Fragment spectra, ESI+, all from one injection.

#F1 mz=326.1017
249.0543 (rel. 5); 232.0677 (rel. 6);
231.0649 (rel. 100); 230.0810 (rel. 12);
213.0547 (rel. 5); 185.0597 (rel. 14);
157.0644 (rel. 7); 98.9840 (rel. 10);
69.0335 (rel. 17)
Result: Best ion formula, uncertain: C18H16NO5+. (p = 0.66). Elutes at 607 s.
Possible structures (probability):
Pestalamide A, CC(CC(=O)NC(=O)c1coc(Cc2ccccc2)cc1=O)C(=O)O as [M+H-H2O]+ (0.12)
O=C1CCC(O)=C1NC(=O)c1coc(Cc2ccccc2)cc1=O as [M+H]+ (in silico) (0.07)
other (0.81)
Annotated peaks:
69.0335 C4H5O+
157.0644 C11H9O+ loss of C7H7NO4
185.0597 C12H9O2+ loss of C6H7NO3
213.0547 C13H9O3+ loss of C5H7NO2
230.0810 C13H12NO3+ loss of C5H4O2
231.0649 C13H11O4+ loss of C5H5NO
249.0543 C16H9O3+ loss of C2H7NO2

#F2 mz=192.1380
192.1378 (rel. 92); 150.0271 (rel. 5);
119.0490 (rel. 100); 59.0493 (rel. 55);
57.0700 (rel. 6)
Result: Ion formula C12H18NO+; adduct and structure open. Class: Benzene and substituted derivatives. (p = 1.00). Elutes at 610 s.
Annotated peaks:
57.0700 C4H9+ loss of C8H9NO
59.0493 C3H7O+ loss of C9H11N
119.0490 C8H7O+ loss of C4H11N
192.1378 precursor

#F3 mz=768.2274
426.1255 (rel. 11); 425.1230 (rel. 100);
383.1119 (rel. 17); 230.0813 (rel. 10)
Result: Unknown. Elutes at 612 s.

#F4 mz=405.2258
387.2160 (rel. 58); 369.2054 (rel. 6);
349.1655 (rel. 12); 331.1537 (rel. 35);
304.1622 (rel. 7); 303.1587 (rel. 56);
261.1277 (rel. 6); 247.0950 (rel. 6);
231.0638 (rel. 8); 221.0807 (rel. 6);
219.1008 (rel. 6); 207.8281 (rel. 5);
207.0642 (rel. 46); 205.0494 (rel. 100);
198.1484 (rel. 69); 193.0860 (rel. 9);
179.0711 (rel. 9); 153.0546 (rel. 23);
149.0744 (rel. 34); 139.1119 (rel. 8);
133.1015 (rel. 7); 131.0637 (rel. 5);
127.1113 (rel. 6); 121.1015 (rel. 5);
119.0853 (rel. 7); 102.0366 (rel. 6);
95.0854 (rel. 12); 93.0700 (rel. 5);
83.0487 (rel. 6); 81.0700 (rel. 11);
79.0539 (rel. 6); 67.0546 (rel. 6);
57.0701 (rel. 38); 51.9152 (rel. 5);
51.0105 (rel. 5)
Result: Likely formula C23H32O6 ([M+H]+, ion C23H33O6+). (p = 0.94). Elutes at 613 s.
Annotated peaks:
57.0701 C4H9+
67.0546 C5H7+
79.0539 C6H7+
81.0700 C6H9+
83.0487 C5H7O+
93.0700 C7H9+
95.0854 C7H11+
119.0853 C9H11+
121.1015 C9H13+
127.1113 C8H15O+
133.1015 C10H13+
139.1119 C9H15O+
153.0546 C8H9O3+
193.0860 C11H13O3+
205.0494 C11H9O4+
207.0642 C11H11O4+ loss of C12H22O2
219.1008 C13H15O3+ loss of C10H18O3
221.0807 C12H13O4+ loss of C11H20O2
303.1587 C18H23O4+ loss of C5H10O2
331.1537 C19H23O5+ loss of C4H10O
349.1655 C19H25O6+ loss of C4H8
369.2054 C23H29O4+ loss of 2 H2O
387.2160 C23H31O5+ loss of H2O

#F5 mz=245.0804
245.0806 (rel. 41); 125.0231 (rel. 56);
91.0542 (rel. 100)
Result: Ion formula C14H13O4+; adduct and structure open. (p = 1.00). Elutes at 614 s.
Annotated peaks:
91.0542 C7H7+ loss of C7H6O4
125.0231 C6H5O3+ loss of C8H8O
245.0806 precursor

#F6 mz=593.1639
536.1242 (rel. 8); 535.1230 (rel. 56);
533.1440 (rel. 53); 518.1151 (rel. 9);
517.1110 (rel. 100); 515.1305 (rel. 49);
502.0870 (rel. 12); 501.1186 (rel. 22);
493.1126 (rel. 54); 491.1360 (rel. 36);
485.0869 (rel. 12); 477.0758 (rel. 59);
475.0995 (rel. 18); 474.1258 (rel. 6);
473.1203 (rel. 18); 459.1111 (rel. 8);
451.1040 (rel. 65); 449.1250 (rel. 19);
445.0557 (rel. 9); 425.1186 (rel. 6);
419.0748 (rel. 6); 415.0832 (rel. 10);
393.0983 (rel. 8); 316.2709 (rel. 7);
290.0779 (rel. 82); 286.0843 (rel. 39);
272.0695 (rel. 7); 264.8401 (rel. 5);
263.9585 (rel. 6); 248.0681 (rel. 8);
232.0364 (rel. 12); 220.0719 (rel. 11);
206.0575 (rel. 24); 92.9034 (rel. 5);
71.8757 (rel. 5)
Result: Likely formula C31H28O12 ([M+H]+, ion C31H29O12+). Class: Naphthopyrans. (p = 0.97). Elutes at 615 s.
Possible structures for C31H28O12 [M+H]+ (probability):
aurasperone C, COc1cc(OC)c2c(O)c3c(c(-c4c(O)cc5cc6c(c(O)c5c4OC)C(=O)CC(C)(O)O6)c2c1)OC(C)(O)CC3=O (0.43)
other (0.57)
Annotated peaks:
206.0575 C11H10O4+•
220.0719 C12H12O4+•
232.0364 C12H8O5+•
286.0843 C16H14O5+•
290.0779 C15H14O6+•
419.0748 C23H15O8+ loss of C8H14O4
445.0557 C24H13O9+ loss of C7H16O3
493.1126 C26H21O10+ loss of C5H8O2
501.1186 C28H21O9+ loss of C3H8O3
502.0870 C27H18O10+•
517.1110 C28H21O10+ loss of C3H8O2
533.1440 C29H25O10+ loss of C2H4O2
535.1230 C28H23O11+ loss of C3H6O

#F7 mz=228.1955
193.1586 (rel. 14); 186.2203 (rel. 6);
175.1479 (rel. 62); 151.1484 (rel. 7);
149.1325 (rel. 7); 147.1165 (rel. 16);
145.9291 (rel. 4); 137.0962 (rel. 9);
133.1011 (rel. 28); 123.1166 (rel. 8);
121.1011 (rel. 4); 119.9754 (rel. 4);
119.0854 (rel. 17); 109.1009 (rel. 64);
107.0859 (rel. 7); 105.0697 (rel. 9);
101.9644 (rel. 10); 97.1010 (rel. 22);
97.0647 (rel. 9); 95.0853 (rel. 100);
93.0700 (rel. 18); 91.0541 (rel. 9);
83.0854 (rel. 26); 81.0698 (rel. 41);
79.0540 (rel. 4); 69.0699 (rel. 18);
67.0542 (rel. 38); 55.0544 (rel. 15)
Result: Ion formula C13H26NO2+; adduct and structure open. Class: Fatty Acyls. (p = 1.00). Elutes at 618 s.
Annotated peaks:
55.0544 C4H7+ loss of C9H19NO2
67.0542 C5H7+ loss of C8H19NO2
69.0699 C5H9+ loss of C8H17NO2
79.0540 C6H7+ loss of C7H19NO2
81.0698 C6H9+ loss of C7H17NO2
83.0854 C6H11+ loss of C7H15NO2
91.0541 C7H7+ loss of C6H19NO2
93.0700 C7H9+ loss of C6H17NO2
95.0853 C7H11+ loss of C6H15NO2
97.0647 C6H9O+ loss of C7H17NO
97.1010 C7H13+ loss of C6H13NO2
105.0697 C8H9+ loss of C5H17NO2
107.0859 C8H11+ loss of C5H15NO2
109.1009 C8H13+ loss of C5H13NO2
119.0854 C9H11+ loss of C4H15NO2
121.1011 C9H13+ loss of C4H13NO2
123.1166 C9H15+ loss of C4H11NO2
133.1011 C10H13+ loss of C3H13NO2
147.1165 C11H15+ loss of C2H11NO2
149.1325 C11H17+ loss of C2H9NO2
151.1484 C11H19+ loss of C2H7NO2
175.1479 C13H19+ loss of 2 H2O + NH3
193.1586 C13H21O+ loss of H2O + NH3

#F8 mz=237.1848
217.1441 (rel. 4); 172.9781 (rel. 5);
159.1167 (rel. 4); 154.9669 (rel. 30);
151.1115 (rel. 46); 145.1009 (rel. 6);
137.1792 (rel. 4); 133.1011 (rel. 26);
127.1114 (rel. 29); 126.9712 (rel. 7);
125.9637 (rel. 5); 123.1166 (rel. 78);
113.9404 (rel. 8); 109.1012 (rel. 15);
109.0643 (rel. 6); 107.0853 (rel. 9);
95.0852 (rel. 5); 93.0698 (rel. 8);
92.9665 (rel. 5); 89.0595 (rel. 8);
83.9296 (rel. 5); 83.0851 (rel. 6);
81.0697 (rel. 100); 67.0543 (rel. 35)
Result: Likely formula C15H24O2 ([M+H]+, ion C15H25O2+). (p = 0.92). Elutes at 622 s.
Annotated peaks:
67.0543 C5H7+ loss of C10H18O2
81.0697 C6H9+ loss of C9H16O2
83.0851 C6H11+ loss of C9H14O2
93.0698 C7H9+ loss of C8H16O2
95.0852 C7H11+ loss of C8H14O2
107.0853 C8H11+ loss of C7H14O2
109.0643 C7H9O+ loss of C8H16O
109.1012 C8H13+ loss of C7H12O2
123.1166 C9H15+ loss of C6H10O2
127.1114 C8H15O+ loss of C7H10O
133.1011 C10H13+ loss of C5H12O2
151.1115 C10H15O+ loss of C5H10O
159.1167 C12H15+ loss of C3H10O2

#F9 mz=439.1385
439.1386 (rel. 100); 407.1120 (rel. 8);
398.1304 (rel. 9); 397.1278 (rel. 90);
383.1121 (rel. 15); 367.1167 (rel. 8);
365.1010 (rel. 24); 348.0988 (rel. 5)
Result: Likely formula C24H22O8 ([M+H]+, ion C24H23O8+). Class: Coumarins and derivatives. (p = 0.98). Elutes at 624 s.
Possible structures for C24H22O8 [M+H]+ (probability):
Kotanin, COc1cc(C)c2c(OC)cc(=O)oc2c1-c1c(OC)cc(C)c2c(OC)cc(=O)oc12 (0.30)
COc1cc2oc(=O)cc(OC)c2c(C)c1-c1c(OC)cc(C)c2c(OC)cc(=O)oc12 (0.04)
other (0.66)
Annotated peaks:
365.1010 C21H17O6+ loss of C3H6O2
367.1167 C21H19O6+ loss of C3H4O2
383.1121 C21H19O7+ loss of C3H4O
397.1278 C22H21O7+ loss of C2H2O
407.1120 C23H19O7+ loss of CH4O
439.1386 precursor

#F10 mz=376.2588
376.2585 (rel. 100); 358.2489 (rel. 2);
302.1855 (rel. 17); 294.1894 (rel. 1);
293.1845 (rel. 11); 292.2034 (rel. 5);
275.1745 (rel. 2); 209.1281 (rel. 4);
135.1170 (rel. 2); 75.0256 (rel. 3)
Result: Ion formula C21H34N3O3+; adduct and structure open. (p = 0.93). Elutes at 629 s.
Annotated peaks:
135.1170 C10H15+
209.1281 C11H17N2O2+ loss of C10H17NO
275.1745 C16H23N2O2+ loss of C5H11NO
292.2034 C18H28O3+•
293.1845 C16H25N2O3+ loss of C5H9N
302.1855 C17H24N3O2+ loss of C4H10O
358.2489 C21H32N3O2+ loss of H2O
376.2585 precursor

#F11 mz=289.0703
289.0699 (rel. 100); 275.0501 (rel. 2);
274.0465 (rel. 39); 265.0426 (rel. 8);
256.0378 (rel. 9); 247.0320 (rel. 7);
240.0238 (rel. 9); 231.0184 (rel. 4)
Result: Likely formula C15H12O6 ([M+H]+, ion C15H13O6+). (p = 0.99). Elutes at 630 s.
Annotated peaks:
274.0465 C14H10O6+•
289.0699 precursor

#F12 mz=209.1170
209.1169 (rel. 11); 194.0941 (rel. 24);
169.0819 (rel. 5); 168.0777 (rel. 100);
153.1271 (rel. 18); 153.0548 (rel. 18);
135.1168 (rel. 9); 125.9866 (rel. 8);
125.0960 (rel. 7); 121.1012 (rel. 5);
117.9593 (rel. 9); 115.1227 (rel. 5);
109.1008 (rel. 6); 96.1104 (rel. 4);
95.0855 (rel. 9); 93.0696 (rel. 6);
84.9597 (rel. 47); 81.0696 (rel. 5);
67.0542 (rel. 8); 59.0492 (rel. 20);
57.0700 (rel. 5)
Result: Likely formula C12H16O3 ([M+H]+, ion C12H17O3+). Class: Phenol ethers. (p = 0.96). Elutes at 630 s.
Possible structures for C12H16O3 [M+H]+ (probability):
Elemicin, C=CCc1cc(OC)c(OC)c(OC)c1 (0.50)
gamma-Asarone, C=CCc1cc(OC)c(OC)cc1OC (0.22)
other (0.28)
Annotated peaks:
57.0700 C4H9+ loss of C8H8O3
59.0492 C3H7O+ loss of C9H10O2
67.0542 C5H7+ loss of C7H10O3
81.0696 C6H9+ loss of C6H8O3
93.0696 C7H9+ loss of C5H8O3
95.0855 C7H11+ loss of C5H6O3
109.1008 C8H13+ loss of C4H4O3
121.1012 C9H13+ loss of C3H4O3
125.0960 C8H13O+ loss of C4H4O2
135.1168 C10H15+ loss of C2H2O3
153.0548 C8H9O3+ loss of C4H8
153.1271 C10H17O+ loss of C2O2
168.0777 C9H12O3+•
194.0941 C11H14O3+•
209.1169 precursor

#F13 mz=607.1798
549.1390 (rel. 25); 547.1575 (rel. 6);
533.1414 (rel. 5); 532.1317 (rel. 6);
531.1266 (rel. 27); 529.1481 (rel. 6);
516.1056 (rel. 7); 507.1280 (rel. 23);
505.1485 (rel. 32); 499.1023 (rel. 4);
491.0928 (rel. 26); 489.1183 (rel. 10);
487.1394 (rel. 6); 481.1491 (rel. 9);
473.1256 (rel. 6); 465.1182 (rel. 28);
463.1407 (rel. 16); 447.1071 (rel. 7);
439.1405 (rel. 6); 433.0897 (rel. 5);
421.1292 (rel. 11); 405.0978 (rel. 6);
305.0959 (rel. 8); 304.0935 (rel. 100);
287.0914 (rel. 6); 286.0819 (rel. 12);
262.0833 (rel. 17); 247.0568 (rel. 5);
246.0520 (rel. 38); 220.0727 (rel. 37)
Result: Ion formula C32H31O12+; adduct and structure open. Class: Naphthopyrans. (p = 0.98). Elutes at 634 s.
Annotated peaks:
220.0727 C12H12O4+•
246.0520 C13H10O5+•
262.0833 C14H14O5+•
287.0914 C16H15O5+
304.0935 C16H16O6+•
405.0978 C23H17O7+
421.1292 C24H21O7+ loss of C8H10O5
433.0897 C24H17O8+ loss of C8H14O4
447.1071 C25H19O8+ loss of C7H12O4
465.1182 C25H21O9+ loss of C7H10O3
481.1491 C26H25O9+ loss of C6H6O3
487.1394 C28H23O8+ loss of C4H8O4
489.1183 C27H21O9+ loss of C5H10O3
505.1485 C28H25O9+ loss of C4H6O3
507.1280 C27H23O10+ loss of C5H8O2
529.1481 C30H25O9+ loss of C2H6O3
531.1266 C29H23O10+ loss of C3H8O2
533.1414 C29H25O10+ loss of C3H6O2
547.1575 C30H27O10+ loss of C2H4O2
549.1390 C29H25O11+ loss of C3H6O

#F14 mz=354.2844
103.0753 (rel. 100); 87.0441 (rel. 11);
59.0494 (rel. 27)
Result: Likely formula C17H36O6 ([M+NH4]+, ion C17H40NO6+). Class: Organooxygen compounds. (p = 0.94). Elutes at 634 s.
Possible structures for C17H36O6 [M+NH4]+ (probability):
CCCCOCCOCCOCOCCOCCOCCCC (0.42)
other (0.58)
Annotated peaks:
59.0494 C3H7O+
87.0441 C4H7O2+
103.0753 C5H11O2+

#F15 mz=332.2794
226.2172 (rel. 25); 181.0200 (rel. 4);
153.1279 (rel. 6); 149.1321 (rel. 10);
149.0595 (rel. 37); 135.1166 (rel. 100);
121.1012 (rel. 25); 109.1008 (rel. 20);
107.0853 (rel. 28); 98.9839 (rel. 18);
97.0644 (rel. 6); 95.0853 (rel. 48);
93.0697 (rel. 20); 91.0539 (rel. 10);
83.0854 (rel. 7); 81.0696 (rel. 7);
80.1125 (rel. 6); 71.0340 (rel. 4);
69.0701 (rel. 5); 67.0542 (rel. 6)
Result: Ion formula C18H38NO4+; adduct and structure open. (p = 0.94). Elutes at 635 s.
Annotated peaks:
67.0542 C5H7+
69.0701 C5H9+
81.0696 C6H9+
83.0854 C6H11+
91.0539 C7H7+
93.0697 C7H9+
95.0853 C7H11+
97.0644 C6H9O+
107.0853 C8H11+
109.1008 C8H13+
121.1012 C9H13+
135.1166 C10H15+ loss of C8H23NO4
149.1321 C11H17+ loss of C7H21NO4
153.1279 C10H17O+ loss of C8H21NO3
226.2172 C14H28NO+ loss of C4H10O3

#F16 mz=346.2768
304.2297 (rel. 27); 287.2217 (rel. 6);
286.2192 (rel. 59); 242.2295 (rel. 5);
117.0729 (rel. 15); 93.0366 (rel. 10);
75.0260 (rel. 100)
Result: Formula C19H39NO2S ([M+H]+), rings plus double bonds: 1. No structure assigned. Elutes at 640 s.
Annotated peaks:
75.0260 C3H7S+
93.0366 C3H9OS+
117.0729 C6H13S+
286.2192 C16H32NOS+ loss of C3H8O
304.2297 C16H34NO2S+ loss of C3H6

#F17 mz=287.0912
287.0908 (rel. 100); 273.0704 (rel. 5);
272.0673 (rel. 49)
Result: Likely formula C16H14O5 ([M+H]+, ion C16H15O5+). (p = 0.99). Elutes at 641 s.
Annotated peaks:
272.0673 C15H12O5+•
287.0908 precursor

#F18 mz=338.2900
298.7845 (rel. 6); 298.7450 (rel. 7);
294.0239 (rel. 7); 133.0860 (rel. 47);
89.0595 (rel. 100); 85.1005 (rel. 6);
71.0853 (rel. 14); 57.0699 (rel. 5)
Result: Likely formula C17H36O5 ([M+NH4]+, ion C17H40NO5+). Class: Organooxygen compounds. (p = 0.94). Elutes at 642 s.
Possible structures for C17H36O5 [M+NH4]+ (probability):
2-[2-[2-(2-nonoxyethoxy)ethoxy]ethoxy]ethanol, CCCCCCCCCOCCOCCOCCOCCO (0.48)
other (0.52)
Annotated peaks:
57.0699 C4H9+
71.0853 C5H11+
85.1005 C6H13+

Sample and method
Listed for the study as a whole: Aspergillaceae sp., Meruliaceae sp.
Instrument: Q Exactive Plus
Preparation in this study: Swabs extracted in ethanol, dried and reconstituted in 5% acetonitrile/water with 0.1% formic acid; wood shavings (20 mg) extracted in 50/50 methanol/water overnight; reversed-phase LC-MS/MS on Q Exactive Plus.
Extract: ethanol swab extract
Material: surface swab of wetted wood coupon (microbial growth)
Method: reverse phase LC-MS/MS, Q Exactive Plus
Project: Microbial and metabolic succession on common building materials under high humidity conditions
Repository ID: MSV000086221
